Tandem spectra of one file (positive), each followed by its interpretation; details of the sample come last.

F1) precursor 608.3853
intense (over 50%): 89.0597 [C4H9O2+], 133.0859 [C6H13O3+]. faint (up to 15%): 87.0440 [C4H7O2+], 177.1119 [C8H17O4+], 447.3466.
Call: Level 3: C26H54O14 | [M+NH4]+ | HO-PEG13-OH or isomer | OCCOCCOCCOCCOCCOCCOCCOCCOCCOCCOCCOCCOCCO. tR 3.1 min.

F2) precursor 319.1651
intense (over 50%): 257.1646 [C16H21N2O+ (loss of CH2O3)], 301.1541 [C17H21N2O3+ (loss of H2O)], 319.1652 [C17H23N2O4+ (precursor)]. moderate (15 to 50%): 246.1359 [C14H18N2O2+•], 283.1432 [C17H19N2O2+ (loss of 2 H2O)]. faint (up to 15%): 89.0597, 120.0807 [C8H10N+], 124.0758 [C7H10NO+], 126.0219, 136.0757 [C8H10NO+], 150.0912 [C9H12NO+], 152.0709 [C8H10NO2+], 162.0914 [C10H12NO+], 164.0706 [C9H10NO2+], 194.0814 [C10H12NO3+], 195.0889, 196.0963 [C10H14NO3+], 247.1433 [C14H19N2O2+ (loss of C3H4O2)], 256.1336 [C16H18NO2+ (loss of CH5NO2)], 258.1679, 302.1611.
Call: C17H23N2O4+; most likely C17H22N2O4 as [M+H]+. No structure assigned. tR 3.1 min.

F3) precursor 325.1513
intense (over 50%): 202.0838 [C10H13NNaO2+]. moderate (15 to 50%): 170.0927, 261.0416. faint (up to 15%): 80.9303, 114.1384, 146.0576 [C7H9NNaO+], 191.1055, 302.9061.
Call: Composition C17H22N2NaO3+; not identified further. This ion alone may not settle the call. tR 3.2 min.

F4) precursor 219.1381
intense (over 50%): 177.0910 [C11H13O2+ (loss of C3H6)], 219.1382 [C14H19O2+ (precursor)]. faint (up to 15%): 87.0441 [C4H7O2+], 149.0963 [C10H13O+ (loss of C4H6O)], 163.0760 [C10H11O2+ (loss of C4H8)], 164.0833 [C10H12O2+•], 172.9524, 178.0954, 191.1063 [C12H15O2+ (loss of C2H4)].
Call: Composition C14H19O2+; not identified further. tR 3.2 min.

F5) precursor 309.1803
intense (over 50%): 126.0914 [C7H12NO+], 166.0863 [C9H12NO2+]. moderate (15 to 50%): 55.0548 [C4H7+], 83.0858 [C6H11+], 184.0972 [C9H14NO3+], 291.1697 [C16H23N2O3+ (loss of H2O)]. faint (up to 15%): 59.0494 [C3H7O+], 81.0700 [C6H9+], 138.0911 [C8H12NO+].
Call: Formula C16H24N2O4 ([M+H]+), rings plus double bonds: 6. No structure assigned. tR 3.3 min.

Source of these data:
Organism or sample type: Mus musculus
Mass spectrometer: Q Exactive
Preparation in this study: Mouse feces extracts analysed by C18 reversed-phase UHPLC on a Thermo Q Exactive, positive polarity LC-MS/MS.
This injection: genotype: wild type; medium: high-fat diet; material: feces
Study: SEED - Fpr1
Tags: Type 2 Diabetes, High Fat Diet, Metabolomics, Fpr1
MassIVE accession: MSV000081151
